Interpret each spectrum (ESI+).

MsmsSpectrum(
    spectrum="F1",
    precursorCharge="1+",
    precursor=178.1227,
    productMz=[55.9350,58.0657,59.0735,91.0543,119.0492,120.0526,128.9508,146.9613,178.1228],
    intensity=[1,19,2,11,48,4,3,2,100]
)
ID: The ion is C11H16NO+. Class: Benzene and substituted derivatives. Retention 1.7 min.
Structure candidates for C11H16NO [M]+, most likely first: 18% (3-formylphenyl)methyl-trimethylazanium, C[N+](C)(C)Cc1cccc(C=O)c1; 18% (2-formylphenyl)methyl-trimethylazanium, C[N+](C)(C)Cc1ccccc1C=O; 16% trimethyl(phenacyl)azanium, C[N+](C)(C)CC(=O)c1ccccc1; 4% (4-formylphenyl)methyl-trimethylazanium, C[N+](C)(C)Cc1ccc(C=O)cc1; 44% other
Peaks: 178.1228 C11H16NO+ (precursor); 119.0492 C8H7O+ (C3H9N lost); 91.0543 C7H7+ (C4H9NO lost); 58.0657 C3H8N+

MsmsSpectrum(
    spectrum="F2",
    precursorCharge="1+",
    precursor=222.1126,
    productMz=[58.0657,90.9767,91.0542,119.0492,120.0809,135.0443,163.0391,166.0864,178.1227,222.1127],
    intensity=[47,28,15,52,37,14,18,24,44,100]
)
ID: Likely formula C12H15NO3 ([M+H]+, ion C12H16NO3+). Retention 0.9 min.
Peaks: 222.1127 C12H16NO3+ (precursor); 178.1227 C11H16NO+ (CO2 lost); 166.0864 C9H12NO2+ (C3H4O lost); 163.0391 C9H7O3+ (C3H9N lost); 135.0443 C8H7O2+ (C4H9NO lost); 120.0809 C8H10N+; 119.0492 C8H7O+; 91.0542 C7H7+; 58.0657 C3H8N+

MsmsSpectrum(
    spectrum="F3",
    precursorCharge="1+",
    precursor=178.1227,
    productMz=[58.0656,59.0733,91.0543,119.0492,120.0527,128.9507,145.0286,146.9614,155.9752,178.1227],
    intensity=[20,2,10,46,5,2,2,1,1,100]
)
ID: The ion is C11H16NO+. Retention 2.4 min.
Structure candidates for C11H16NO [M]+, most likely first: 34% (3-formylphenyl)methyl-trimethylazanium, C[N+](C)(C)Cc1cccc(C=O)c1; 27% (2-formylphenyl)methyl-trimethylazanium, C[N+](C)(C)Cc1ccccc1C=O; 16% trimethyl(phenacyl)azanium, C[N+](C)(C)CC(=O)c1ccccc1; 4% (4-formylphenyl)methyl-trimethylazanium, C[N+](C)(C)Cc1ccc(C=O)cc1; 19% other
Peaks: 178.1227 C11H16NO+ (precursor); 119.0492 C8H7O+ (C3H9N lost); 91.0543 C7H7+ (C4H9NO lost); 58.0656 C3H8N+

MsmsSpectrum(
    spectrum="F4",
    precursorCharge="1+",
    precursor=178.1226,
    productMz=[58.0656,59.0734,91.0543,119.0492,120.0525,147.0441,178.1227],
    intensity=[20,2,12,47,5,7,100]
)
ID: The ion is C11H16NO+. Retention 3.3 min.
Structure candidates for C11H16NO [M]+, most likely first: 34% (3-formylphenyl)methyl-trimethylazanium, C[N+](C)(C)Cc1cccc(C=O)c1; 27% (2-formylphenyl)methyl-trimethylazanium, C[N+](C)(C)Cc1ccccc1C=O; 16% trimethyl(phenacyl)azanium, C[N+](C)(C)CC(=O)c1ccccc1; 4% (4-formylphenyl)methyl-trimethylazanium, C[N+](C)(C)Cc1ccc(C=O)cc1; 19% other
Peaks: 178.1227 C11H16NO+ (precursor); 119.0492 C8H7O+ (C3H9N lost); 91.0543 C7H7+ (C4H9NO lost); 58.0656 C3H8N+

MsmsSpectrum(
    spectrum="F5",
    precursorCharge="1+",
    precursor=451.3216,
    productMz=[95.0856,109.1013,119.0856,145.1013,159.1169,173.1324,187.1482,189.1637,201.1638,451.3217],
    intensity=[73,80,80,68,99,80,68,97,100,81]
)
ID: The ion is C30H43O3+. Retention 3.3 min.
Peaks: 451.3217 C30H43O3+ (precursor); 201.1638 C15H21+; 189.1637 C14H21+; 187.1482 C14H19+; 173.1324 C13H17+; 159.1169 C12H15+; 145.1013 C11H13+; 119.0856 C9H11+; 109.1013 C8H13+; 95.0856 C7H11+

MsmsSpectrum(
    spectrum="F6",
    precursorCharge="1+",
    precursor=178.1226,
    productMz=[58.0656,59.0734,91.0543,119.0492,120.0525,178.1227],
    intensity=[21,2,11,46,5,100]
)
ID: The ion is C11H16NO+. Retention 3.5 min.
Structure candidates for C11H16NO [M]+, most likely first: 18% (3-formylphenyl)methyl-trimethylazanium, C[N+](C)(C)Cc1cccc(C=O)c1; 18% (2-formylphenyl)methyl-trimethylazanium, C[N+](C)(C)Cc1ccccc1C=O; 16% trimethyl(phenacyl)azanium, C[N+](C)(C)CC(=O)c1ccccc1; 4% (4-formylphenyl)methyl-trimethylazanium, C[N+](C)(C)Cc1ccc(C=O)cc1; 44% other
Peaks: 178.1227 C11H16NO+ (precursor); 119.0492 C8H7O+ (C3H9N lost); 91.0543 C7H7+ (C4H9NO lost); 58.0656 C3H8N+

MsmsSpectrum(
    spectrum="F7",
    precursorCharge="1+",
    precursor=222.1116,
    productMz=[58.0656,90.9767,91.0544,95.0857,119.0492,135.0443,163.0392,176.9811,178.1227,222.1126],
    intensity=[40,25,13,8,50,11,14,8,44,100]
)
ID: The ion is C12H16NO3+. Retention 3.5 min.
Structure candidates for C12H16NO3 [M]+, most likely first: 9% C[N+](C)(C)CC(=O)c1ccc(C(=O)O)cc1 (in silico); 7% C[N+](C)(C)C(C(=O)O)C(=O)c1ccccc1 (in silico); 84% other
Peaks: 222.1126 C12H16NO3+ (precursor); 178.1227 C11H16NO+ (CO2 lost); 163.0392 C9H7O3+ (C3H9N lost); 135.0443 C8H7O2+ (C4H9NO lost); 119.0492 C8H7O+; 95.0857 C7H11+; 91.0544 C7H7+; 58.0656 C3H8N+

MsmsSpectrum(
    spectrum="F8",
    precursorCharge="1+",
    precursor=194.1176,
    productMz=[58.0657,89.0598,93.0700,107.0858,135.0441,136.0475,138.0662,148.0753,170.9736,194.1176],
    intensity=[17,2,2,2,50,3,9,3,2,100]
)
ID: The ion is C11H16NO2+. Retention 2.7 min.
Structure candidates for C11H16NO2 [M]+, most likely first: 30% (4-carboxyphenyl)methyl-trimethylazanium, C[N+](C)(C)Cc1ccc(C(=O)O)cc1; 70% other
Peaks: 194.1176 C11H16NO2+ (precursor); 148.0753 C9H10NO+ (C2H6O lost); 135.0441 C8H7O2+ (C3H9N lost); 93.0700 C7H9+; 58.0657 C3H8N+

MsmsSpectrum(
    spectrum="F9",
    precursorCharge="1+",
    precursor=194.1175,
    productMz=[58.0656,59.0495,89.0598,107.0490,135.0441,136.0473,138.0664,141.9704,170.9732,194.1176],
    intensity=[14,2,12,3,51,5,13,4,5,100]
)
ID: The ion is C11H16NO2+. Retention 0.6 min.
Structure candidates for C11H16NO2 [M]+, most likely first: 15% (4-carboxyphenyl)methyl-trimethylazanium, C[N+](C)(C)Cc1ccc(C(=O)O)cc1; 7% C[N+](C)(C)CC(=O)c1ccc(O)cc1 (in silico); 78% other
Peaks: 194.1176 C11H16NO2+ (precursor); 135.0441 C8H7O2+ (C3H9N lost); 107.0490 C7H7O+ (C4H9NO lost); 59.0495 C3H7O+; 58.0656 C3H8N+

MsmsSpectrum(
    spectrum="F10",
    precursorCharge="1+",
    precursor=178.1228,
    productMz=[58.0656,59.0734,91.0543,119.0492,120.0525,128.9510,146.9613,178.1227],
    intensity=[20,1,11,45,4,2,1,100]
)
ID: The ion is C11H16NO+. Retention 2.5 min.
Structure candidates for C11H16NO [M]+, most likely first: 34% (3-formylphenyl)methyl-trimethylazanium, C[N+](C)(C)Cc1cccc(C=O)c1; 27% (2-formylphenyl)methyl-trimethylazanium, C[N+](C)(C)Cc1ccccc1C=O; 16% trimethyl(phenacyl)azanium, C[N+](C)(C)CC(=O)c1ccccc1; 4% (4-formylphenyl)methyl-trimethylazanium, C[N+](C)(C)Cc1ccc(C=O)cc1; 19% other
Peaks: 178.1227 C11H16NO+ (precursor); 119.0492 C8H7O+ (C3H9N lost); 91.0543 C7H7+ (C4H9NO lost); 58.0656 C3H8N+

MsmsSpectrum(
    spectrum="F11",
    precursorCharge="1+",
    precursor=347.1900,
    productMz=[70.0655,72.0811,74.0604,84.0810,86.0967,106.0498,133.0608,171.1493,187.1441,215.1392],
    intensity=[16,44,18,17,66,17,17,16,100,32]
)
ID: Likely formula C14H26N4O6 ([M+H]+, ion C14H27N4O6+). Retention 0.4 min.
Peaks: 215.1392 C10H19N2O3+; 187.1441 C9H19N2O2+; 171.1493 C9H19N2O+; 133.0608 C4H9N2O3+; 106.0498 C3H8NO3+; 86.0967 C5H12N+; 84.0810 C5H10N+; 74.0604 C3H8NO+; 72.0811 C4H10N+; 70.0655 C4H8N+

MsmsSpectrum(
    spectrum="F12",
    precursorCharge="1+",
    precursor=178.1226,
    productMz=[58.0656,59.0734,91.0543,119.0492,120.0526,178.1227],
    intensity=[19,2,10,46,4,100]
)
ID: The ion is C11H16NO+. Retention 3.7 min.
Structure candidates for C11H16NO [M]+, most likely first: 34% (3-formylphenyl)methyl-trimethylazanium, C[N+](C)(C)Cc1cccc(C=O)c1; 27% (2-formylphenyl)methyl-trimethylazanium, C[N+](C)(C)Cc1ccccc1C=O; 16% trimethyl(phenacyl)azanium, C[N+](C)(C)CC(=O)c1ccccc1; 4% (4-formylphenyl)methyl-trimethylazanium, C[N+](C)(C)Cc1ccc(C=O)cc1; 19% other
Peaks: 178.1227 C11H16NO+ (precursor); 119.0492 C8H7O+ (C3H9N lost); 91.0543 C7H7+ (C4H9NO lost); 58.0656 C3H8N+

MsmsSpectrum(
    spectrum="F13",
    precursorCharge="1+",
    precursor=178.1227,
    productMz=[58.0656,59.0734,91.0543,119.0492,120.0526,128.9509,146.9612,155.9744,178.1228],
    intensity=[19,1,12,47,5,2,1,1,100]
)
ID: The ion is C11H16NO+. Retention 2.7 min.
Structure candidates for C11H16NO [M]+, most likely first: 34% (3-formylphenyl)methyl-trimethylazanium, C[N+](C)(C)Cc1cccc(C=O)c1; 27% (2-formylphenyl)methyl-trimethylazanium, C[N+](C)(C)Cc1ccccc1C=O; 16% trimethyl(phenacyl)azanium, C[N+](C)(C)CC(=O)c1ccccc1; 4% (4-formylphenyl)methyl-trimethylazanium, C[N+](C)(C)Cc1ccc(C=O)cc1; 19% other
Peaks: 178.1228 C11H16NO+ (precursor); 119.0492 C8H7O+ (C3H9N lost); 91.0543 C7H7+ (C4H9NO lost); 58.0656 C3H8N+

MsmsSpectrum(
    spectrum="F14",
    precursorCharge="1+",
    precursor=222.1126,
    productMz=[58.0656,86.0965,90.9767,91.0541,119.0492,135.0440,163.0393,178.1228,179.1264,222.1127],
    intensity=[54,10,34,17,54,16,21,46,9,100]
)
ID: The ion is C12H16NO3+. Retention 1.3 min.
Structure candidates for C12H16NO3 [M]+, most likely first: 9% C[N+](C)(C)CC(=O)c1ccc(C(=O)O)cc1 (in silico); 7% C[N+](C)(C)C(C(=O)O)C(=O)c1ccccc1 (in silico); 84% other
Peaks: 222.1127 C12H16NO3+ (precursor); 178.1228 C11H16NO+ (CO2 lost); 163.0393 C9H7O3+ (C3H9N lost); 135.0440 C8H7O2+ (C4H9NO lost); 119.0492 C8H7O+; 91.0541 C7H7+; 86.0965 C5H12N+; 58.0656 C3H8N+

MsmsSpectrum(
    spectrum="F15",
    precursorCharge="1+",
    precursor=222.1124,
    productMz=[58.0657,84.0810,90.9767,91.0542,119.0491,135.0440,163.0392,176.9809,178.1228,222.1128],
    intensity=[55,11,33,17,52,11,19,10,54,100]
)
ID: The ion is C12H16NO3+. Retention 2.0 min.
Structure candidates for C12H16NO3 [M]+, most likely first: 9% C[N+](C)(C)CC(=O)c1ccc(C(=O)O)cc1 (in silico); 7% C[N+](C)(C)C(C(=O)O)C(=O)c1ccccc1 (in silico); 84% other
Peaks: 222.1128 C12H16NO3+ (precursor); 178.1228 C11H16NO+ (CO2 lost); 163.0392 C9H7O3+ (C3H9N lost); 135.0440 C8H7O2+ (C4H9NO lost); 119.0491 C8H7O+; 91.0542 C7H7+; 84.0810 C5H10N+; 58.0657 C3H8N+

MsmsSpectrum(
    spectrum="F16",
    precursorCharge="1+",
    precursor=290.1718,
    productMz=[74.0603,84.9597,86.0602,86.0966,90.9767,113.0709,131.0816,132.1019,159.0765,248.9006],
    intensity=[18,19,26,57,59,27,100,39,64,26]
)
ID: Likely formula C12H23N3O5 ([M+H]+, ion C12H24N3O5+). Retention 0.7 min.
Structure candidates for C12H23N3O5 [M+H]+, most likely first: 14% Gly-Thr-Leu, CC(C)CC(NC(=O)C(NC(=O)CN)C(C)O)C(=O)O; 3% Gly-Thr-Ile, CCC(C)C(NC(=O)C(NC(=O)CN)C(C)O)C(=O)O; 83% other
Peaks: 159.0765 C6H11N2O3+; 132.1019 C6H14NO2+; 131.0816 C5H11N2O2+; 113.0709 C5H9N2O+; 86.0966 C5H12N+; 86.0602 C4H8NO+; 74.0603 C3H8NO+

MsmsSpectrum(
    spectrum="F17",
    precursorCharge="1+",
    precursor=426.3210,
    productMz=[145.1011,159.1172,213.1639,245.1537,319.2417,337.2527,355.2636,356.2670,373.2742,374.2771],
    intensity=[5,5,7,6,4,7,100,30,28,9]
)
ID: Putatively cholic acid (C24H40O5, [M+NH4]+): CC(CCC(=O)O)C1CCC2C3C(O)CC4CC(O)CCC4(C)C3CC(O)C12C A positional isomer or stereoisomer could give the same spectrum. Retention 3.7 min.
Peaks: 373.2742 C24H37O3+ (2 H2O + NH3 lost); 355.2636 C24H35O2+ (H9NO3 lost); 337.2527 C24H33O+ (H11NO4 lost); 213.1639 C16H21+; 159.1172 C12H15+; 145.1011 C11H13+

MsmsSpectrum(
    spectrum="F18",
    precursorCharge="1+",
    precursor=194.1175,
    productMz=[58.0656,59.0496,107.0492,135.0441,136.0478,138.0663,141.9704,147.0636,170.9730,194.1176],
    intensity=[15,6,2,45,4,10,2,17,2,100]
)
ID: Likely formula C11H15NO2 ([M+H]+, ion C11H16NO2+). Retention 2.0 min.
Peaks: 194.1176 C11H16NO2+ (precursor); 135.0441 C8H7O2+ (C3H9N lost); 107.0492 C7H7O+ (C4H9NO lost); 59.0496 C3H7O+; 58.0656 C3H8N+

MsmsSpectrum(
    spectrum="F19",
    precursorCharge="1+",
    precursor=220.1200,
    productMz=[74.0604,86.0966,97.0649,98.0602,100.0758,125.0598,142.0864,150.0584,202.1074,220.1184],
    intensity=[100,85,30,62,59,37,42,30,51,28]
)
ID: Likely formula C9H17NO5 ([M+H]+, ion C9H18NO5+). Retention 0.4 min.
Peaks: 220.1184 C9H18NO5+ (precursor); 202.1074 C9H16NO4+ (H2O lost); 142.0864 C7H12NO2+ (C2H6O3 lost); 125.0598 C7H9O2+ (C2H9NO3 lost); 100.0758 C5H10NO+; 98.0602 C5H8NO+; 97.0649 C6H9O+; 86.0966 C5H12N+; 74.0604 C3H8NO+

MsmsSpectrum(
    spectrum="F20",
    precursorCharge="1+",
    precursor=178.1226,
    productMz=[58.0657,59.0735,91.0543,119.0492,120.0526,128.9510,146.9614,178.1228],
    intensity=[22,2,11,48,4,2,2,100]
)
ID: The ion is C11H16NO+. Class: Benzene and substituted derivatives. Retention 2.0 min.
Structure candidates for C11H16NO [M]+, most likely first: 18% (3-formylphenyl)methyl-trimethylazanium, C[N+](C)(C)Cc1cccc(C=O)c1; 18% (2-formylphenyl)methyl-trimethylazanium, C[N+](C)(C)Cc1ccccc1C=O; 16% trimethyl(phenacyl)azanium, C[N+](C)(C)CC(=O)c1ccccc1; 4% (4-formylphenyl)methyl-trimethylazanium, C[N+](C)(C)Cc1ccc(C=O)cc1; 44% other
Peaks: 178.1228 C11H16NO+ (precursor); 119.0492 C8H7O+ (C3H9N lost); 91.0543 C7H7+ (C4H9NO lost); 58.0657 C3H8N+

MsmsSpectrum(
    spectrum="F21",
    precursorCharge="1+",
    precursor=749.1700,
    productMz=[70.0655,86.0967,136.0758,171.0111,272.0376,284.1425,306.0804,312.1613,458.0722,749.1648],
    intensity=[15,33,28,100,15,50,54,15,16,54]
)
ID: Tentative: Acid Blue 9 (C37H36N2O9S3, [M+H]+), CCN(Cc1cccc(S(=O)(=O)[O-])c1)c1ccc(C(=C2C=CC(=[N+](CC)Cc3cccc(S(=O)(=O)O)c3)C=C2)c2ccccc2S(=O)(=O)O)cc1, or a close isomer. Retention 3.2 min.
Peaks: 749.1648 C37H37N2O9S3+ (precursor); 284.1425 C21H18N+; 272.0376 C14H10NO3S+; 171.0111 C7H7O3S+; 136.0758 C8H10NO+

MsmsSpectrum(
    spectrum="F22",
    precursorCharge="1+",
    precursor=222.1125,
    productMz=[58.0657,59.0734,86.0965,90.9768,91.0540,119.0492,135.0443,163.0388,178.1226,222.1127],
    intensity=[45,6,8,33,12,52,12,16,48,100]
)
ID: The ion is C12H16NO3+. Retention 1.1 min.
Structure candidates for C12H16NO3 [M]+, most likely first: 9% C[N+](C)(C)CC(=O)c1ccc(C(=O)O)cc1 (in silico); 7% C[N+](C)(C)C(C(=O)O)C(=O)c1ccccc1 (in silico); 84% other
Peaks: 222.1127 C12H16NO3+ (precursor); 178.1226 C11H16NO+ (CO2 lost); 163.0388 C9H7O3+ (C3H9N lost); 135.0443 C8H7O2+ (C4H9NO lost); 119.0492 C8H7O+; 91.0540 C7H7+; 86.0965 C5H12N+; 58.0657 C3H8N+

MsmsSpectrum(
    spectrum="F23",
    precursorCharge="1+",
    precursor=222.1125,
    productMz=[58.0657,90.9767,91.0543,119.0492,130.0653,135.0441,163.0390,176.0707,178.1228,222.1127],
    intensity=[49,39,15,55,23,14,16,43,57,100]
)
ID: The ion is C12H16NO3+. Retention 1.8 min.
Structure candidates for C12H16NO3 [M]+, most likely first: 9% C[N+](C)(C)CC(=O)c1ccc(C(=O)O)cc1 (in silico); 7% C[N+](C)(C)C(C(=O)O)C(=O)c1ccccc1 (in silico); 84% other
Peaks: 222.1127 C12H16NO3+ (precursor); 178.1228 C11H16NO+ (CO2 lost); 176.0707 C10H10NO2+ (C2H6O lost); 163.0390 C9H7O3+ (C3H9N lost); 135.0441 C8H7O2+ (C4H9NO lost); 130.0653 C9H8N+ (C3H8O3 lost); 119.0492 C8H7O+; 91.0543 C7H7+; 58.0657 C3H8N+

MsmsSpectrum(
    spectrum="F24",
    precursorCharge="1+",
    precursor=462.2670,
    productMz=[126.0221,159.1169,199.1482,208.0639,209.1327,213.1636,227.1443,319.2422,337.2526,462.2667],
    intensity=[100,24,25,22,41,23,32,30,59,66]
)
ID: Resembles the [M+H-2H2O]+ spectrum of Taurodeoxycholic acid (CC(CCC(=O)NCCS(=O)(=O)O)C1CCC2C3CCC4CC(O)CCC4(C)C3CC(O)C12C, m/z 464.2829); the precursor differs by -H2. (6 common, 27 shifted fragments) That gives C26H40NO4S+. The formula is firmer than the structure. Retention 3.4 min.
Peaks: 462.2667 C26H40NO4S+ (precursor); 337.2526 C24H33O+; 319.2422 C24H31+; 227.1443 C16H19O+; 213.1636 C16H21+; 209.1327 C16H17+; 208.0639 C7H14NO4S+; 199.1482 C15H19+; 159.1169 C12H15+; 126.0221 C2H8NO3S+

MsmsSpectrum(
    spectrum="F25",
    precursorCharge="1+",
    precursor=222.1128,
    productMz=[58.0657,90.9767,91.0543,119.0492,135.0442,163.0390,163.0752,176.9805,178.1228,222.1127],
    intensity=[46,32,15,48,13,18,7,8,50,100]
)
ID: The ion is C12H16NO3+. Retention 1.6 min.
Structure candidates for C12H16NO3 [M]+, most likely first: 9% C[N+](C)(C)CC(=O)c1ccc(C(=O)O)cc1 (in silico); 7% C[N+](C)(C)C(C(=O)O)C(=O)c1ccccc1 (in silico); 84% other
Peaks: 222.1127 C12H16NO3+ (precursor); 178.1228 C11H16NO+ (CO2 lost); 163.0752 C10H11O2+ (C2H5NO lost); 163.0390 C9H7O3+ (C3H9N lost); 135.0442 C8H7O2+ (C4H9NO lost); 119.0492 C8H7O+; 91.0543 C7H7+; 58.0657 C3H8N+

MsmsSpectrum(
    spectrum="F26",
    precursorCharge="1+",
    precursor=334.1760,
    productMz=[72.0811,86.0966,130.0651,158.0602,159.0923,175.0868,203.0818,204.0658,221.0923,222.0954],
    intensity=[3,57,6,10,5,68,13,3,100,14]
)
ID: Likely formula C17H23N3O4 ([M+H]+, ion C17H24N3O4+). Retention 1.2 min.
Structure candidates for C17H23N3O4 [M+H]+, most likely first: 11% CC(C)CC(N)C(=O)NC(CC1C(=O)Nc2ccccc21)C(=O)O (in silico); 89% other
Peaks: 221.0923 C11H13N2O3+; 203.0818 C11H11N2O2+; 175.0868 C10H11N2O+; 159.0923 C10H11N2+; 158.0602 C10H8NO+; 130.0651 C9H8N+; 86.0966 C5H12N+

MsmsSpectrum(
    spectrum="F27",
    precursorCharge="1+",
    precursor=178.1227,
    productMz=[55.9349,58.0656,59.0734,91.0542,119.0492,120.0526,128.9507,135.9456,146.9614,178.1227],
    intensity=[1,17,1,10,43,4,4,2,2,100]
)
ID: The ion is C11H16NO+. Retention 1.3 min.
Structure candidates for C11H16NO [M]+, most likely first: 34% (3-formylphenyl)methyl-trimethylazanium, C[N+](C)(C)Cc1cccc(C=O)c1; 27% (2-formylphenyl)methyl-trimethylazanium, C[N+](C)(C)Cc1ccccc1C=O; 16% trimethyl(phenacyl)azanium, C[N+](C)(C)CC(=O)c1ccccc1; 4% (4-formylphenyl)methyl-trimethylazanium, C[N+](C)(C)Cc1ccc(C=O)cc1; 19% other
Peaks: 178.1227 C11H16NO+ (precursor); 119.0492 C8H7O+ (C3H9N lost); 91.0542 C7H7+ (C4H9NO lost); 58.0656 C3H8N+

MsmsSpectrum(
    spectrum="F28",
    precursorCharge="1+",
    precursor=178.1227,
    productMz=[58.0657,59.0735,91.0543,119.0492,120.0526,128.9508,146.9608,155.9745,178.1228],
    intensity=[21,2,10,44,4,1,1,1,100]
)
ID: The ion is C11H16NO+. Retention 2.9 min.
Structure candidates for C11H16NO [M]+, most likely first: 34% (3-formylphenyl)methyl-trimethylazanium, C[N+](C)(C)Cc1cccc(C=O)c1; 27% (2-formylphenyl)methyl-trimethylazanium, C[N+](C)(C)Cc1ccccc1C=O; 16% trimethyl(phenacyl)azanium, C[N+](C)(C)CC(=O)c1ccccc1; 4% (4-formylphenyl)methyl-trimethylazanium, C[N+](C)(C)Cc1ccc(C=O)cc1; 19% other
Peaks: 178.1228 C11H16NO+ (precursor); 119.0492 C8H7O+ (C3H9N lost); 91.0543 C7H7+ (C4H9NO lost); 58.0657 C3H8N+

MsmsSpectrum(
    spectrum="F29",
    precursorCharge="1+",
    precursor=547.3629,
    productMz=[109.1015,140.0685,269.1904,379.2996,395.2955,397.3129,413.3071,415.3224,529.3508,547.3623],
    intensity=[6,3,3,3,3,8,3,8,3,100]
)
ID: Best ion formula, uncertain: C32H51O7+. Retention 3.8 min.
Peaks: 547.3623 C32H51O7+ (precursor); 529.3508 C32H49O6+ (H2O lost); 415.3224 C27H43O3+; 413.3071 C27H41O3+; 397.3129 C27H41O2+; 395.2955 C27H39O2+; 379.2996 C27H39O+; 269.1904 C19H25O+; 109.1015 C8H13+

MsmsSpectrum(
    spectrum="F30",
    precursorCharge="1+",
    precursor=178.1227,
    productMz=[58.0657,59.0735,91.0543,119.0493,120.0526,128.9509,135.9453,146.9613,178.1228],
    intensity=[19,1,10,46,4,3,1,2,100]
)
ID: The ion is C11H16NO+. Class: Benzene and substituted derivatives. Retention 1.8 min.
Structure candidates for C11H16NO [M]+, most likely first: 18% (3-formylphenyl)methyl-trimethylazanium, C[N+](C)(C)Cc1cccc(C=O)c1; 18% (2-formylphenyl)methyl-trimethylazanium, C[N+](C)(C)Cc1ccccc1C=O; 16% trimethyl(phenacyl)azanium, C[N+](C)(C)CC(=O)c1ccccc1; 4% (4-formylphenyl)methyl-trimethylazanium, C[N+](C)(C)Cc1ccc(C=O)cc1; 44% other
Peaks: 178.1228 C11H16NO+ (precursor); 119.0493 C8H7O+ (C3H9N lost); 91.0543 C7H7+ (C4H9NO lost); 58.0657 C3H8N+

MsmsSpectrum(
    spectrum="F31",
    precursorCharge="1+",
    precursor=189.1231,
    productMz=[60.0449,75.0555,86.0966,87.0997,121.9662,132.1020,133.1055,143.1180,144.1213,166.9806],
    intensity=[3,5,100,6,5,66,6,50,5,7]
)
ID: Likely formula C8H16N2O3 ([M+H]+, ion C8H17N2O3+). Retention 0.6 min.
Structure candidates for C8H16N2O3 [M+H]+, most likely first: 15% Gly-Ile, CCC(C)C(NC(=O)CN)C(=O)O; 12% Gly-Leu, CC(C)CC(NC(=O)CN)C(=O)O; 73% other
Peaks: 143.1180 C7H15N2O+ (CH2O2 lost); 132.1020 C6H14NO2+ (C2H3NO lost); 86.0966 C5H12N+; 75.0555 C2H7N2O+

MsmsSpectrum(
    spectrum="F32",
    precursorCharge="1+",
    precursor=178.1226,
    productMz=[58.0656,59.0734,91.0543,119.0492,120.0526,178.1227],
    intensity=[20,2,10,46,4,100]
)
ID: The ion is C11H16NO+. Retention 3.9 min.
Structure candidates for C11H16NO [M]+, most likely first: 34% (3-formylphenyl)methyl-trimethylazanium, C[N+](C)(C)Cc1cccc(C=O)c1; 27% (2-formylphenyl)methyl-trimethylazanium, C[N+](C)(C)Cc1ccccc1C=O; 16% trimethyl(phenacyl)azanium, C[N+](C)(C)CC(=O)c1ccccc1; 4% (4-formylphenyl)methyl-trimethylazanium, C[N+](C)(C)Cc1ccc(C=O)cc1; 19% other
Peaks: 178.1227 C11H16NO+ (precursor); 119.0492 C8H7O+ (C3H9N lost); 91.0543 C7H7+ (C4H9NO lost); 58.0656 C3H8N+

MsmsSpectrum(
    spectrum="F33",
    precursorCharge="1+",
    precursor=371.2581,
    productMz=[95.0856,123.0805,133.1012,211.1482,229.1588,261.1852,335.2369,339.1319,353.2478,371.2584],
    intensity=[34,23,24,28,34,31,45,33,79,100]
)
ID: The ion is C24H35O3+. Possibly formed in the source. Retention 3.5 min.
Peaks: 371.2584 C24H35O3+ (precursor); 353.2478 C24H33O2+ (H2O lost); 335.2369 C24H31O+ (2 H2O lost); 261.1852 C17H25O2+; 229.1588 C16H21O+; 211.1482 C16H19+; 133.1012 C10H13+; 123.0805 C8H11O+; 95.0856 C7H11+

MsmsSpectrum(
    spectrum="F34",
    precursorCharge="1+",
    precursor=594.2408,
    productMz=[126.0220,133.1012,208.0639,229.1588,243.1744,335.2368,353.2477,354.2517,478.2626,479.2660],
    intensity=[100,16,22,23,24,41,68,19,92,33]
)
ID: Likely formula C26H43NO10S2 ([M+H]+, ion C26H44NO10S2+). Retention 2.9 min.
Structure candidates for C26H43NO10S2 [M+H]+, most likely first: 8% CC(CCC(=O)NCCS(=O)(=O)O)C1CCC2C3C(OS(=O)(=O)O)CC4CC(=O)CCC4(C)C3CC(O)C12C (in silico); 7% CC(CCC(=O)NCCS(=O)(=O)O)C1CCC2C3C(O)C=C4CC(OS(=O)(=O)O)CCC4(C)C3CC(O)C12C; 6% CC(CCC(=O)NCCS(=O)(=O)O)C1CCC2C3C(O)CC4CC(=O)CCC4(C)C3CC(OS(=O)(=O)O)C12C (in silico); 79% other
Peaks: 353.2477 C24H33O2+; 335.2368 C24H31O+; 243.1744 C17H23O+; 229.1588 C16H21O+; 208.0639 C7H14NO4S+; 133.1012 C10H13+; 126.0220 C2H8NO3S+

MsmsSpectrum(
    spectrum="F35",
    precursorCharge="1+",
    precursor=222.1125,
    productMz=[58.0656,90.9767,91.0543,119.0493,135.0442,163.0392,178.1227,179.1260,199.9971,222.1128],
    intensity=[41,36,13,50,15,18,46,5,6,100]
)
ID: The ion is C12H16NO3+. Retention 0.7 min.
Structure candidates for C12H16NO3 [M]+, most likely first: 9% C[N+](C)(C)CC(=O)c1ccc(C(=O)O)cc1 (in silico); 7% C[N+](C)(C)C(C(=O)O)C(=O)c1ccccc1 (in silico); 84% other
Peaks: 222.1128 C12H16NO3+ (precursor); 178.1227 C11H16NO+ (CO2 lost); 163.0392 C9H7O3+ (C3H9N lost); 135.0442 C8H7O2+ (C4H9NO lost); 119.0493 C8H7O+; 91.0543 C7H7+; 58.0656 C3H8N+

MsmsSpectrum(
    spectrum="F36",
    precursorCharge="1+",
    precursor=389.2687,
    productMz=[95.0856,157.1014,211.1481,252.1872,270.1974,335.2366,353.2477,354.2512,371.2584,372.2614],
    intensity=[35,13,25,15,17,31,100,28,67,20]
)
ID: The ion is C24H37O4+. Possibly formed in the source. Retention 3.5 min.
Peaks: 371.2584 C24H35O3+ (H2O lost); 353.2477 C24H33O2+ (2 H2O lost); 335.2366 C24H31O+ (3 H2O lost); 211.1481 C16H19+; 157.1014 C12H13+; 95.0856 C7H11+

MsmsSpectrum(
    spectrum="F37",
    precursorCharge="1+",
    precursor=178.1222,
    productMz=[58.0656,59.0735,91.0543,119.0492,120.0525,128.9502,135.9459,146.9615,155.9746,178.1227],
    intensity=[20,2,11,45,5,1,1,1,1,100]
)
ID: The ion is C11H16NO+. Retention 3.2 min.
Structure candidates for C11H16NO [M]+, most likely first: 34% (3-formylphenyl)methyl-trimethylazanium, C[N+](C)(C)Cc1cccc(C=O)c1; 27% (2-formylphenyl)methyl-trimethylazanium, C[N+](C)(C)Cc1ccccc1C=O; 16% trimethyl(phenacyl)azanium, C[N+](C)(C)CC(=O)c1ccccc1; 4% (4-formylphenyl)methyl-trimethylazanium, C[N+](C)(C)Cc1ccc(C=O)cc1; 19% other
Peaks: 178.1227 C11H16NO+ (precursor); 119.0492 C8H7O+ (C3H9N lost); 91.0543 C7H7+ (C4H9NO lost); 58.0656 C3H8N+

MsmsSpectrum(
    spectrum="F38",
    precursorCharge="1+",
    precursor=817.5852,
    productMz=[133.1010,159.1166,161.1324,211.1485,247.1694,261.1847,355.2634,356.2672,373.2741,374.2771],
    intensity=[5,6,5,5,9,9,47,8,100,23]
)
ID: The ion is C48H81O10+. Retention 3.8 min.
Structure candidates for C24H40O5 [2M+H]+, most likely first: 30% cholic acid, CC(CCC(=O)O)C1CCC2C3C(O)CC4CC(O)CCC4(C)C3CC(O)C12C; 70% other
Peaks: 373.2741 C24H37O3+; 355.2634 C24H35O2+; 261.1847 C17H25O2+; 247.1694 C16H23O2+; 211.1485 C16H19+; 161.1324 C12H17+; 159.1166 C12H15+; 133.1010 C10H13+

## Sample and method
Organism: Mus musculus
Acquired on: Q Exactive
Study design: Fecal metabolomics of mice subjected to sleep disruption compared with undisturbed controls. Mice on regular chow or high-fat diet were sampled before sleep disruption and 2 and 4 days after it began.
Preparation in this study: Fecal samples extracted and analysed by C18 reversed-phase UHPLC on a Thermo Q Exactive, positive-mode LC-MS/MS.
Material: feces
Method: C18 RP UHPLC, Q Exactive, positive mode
Treatment: sleep disruption
Latitude and longitude as deposited: 42.06 N, 87.67 W
Strain: C57BL/6N
Medium: high-fat diet
Time: before sleep disruption
Title: ONR MouseStudy
MassIVE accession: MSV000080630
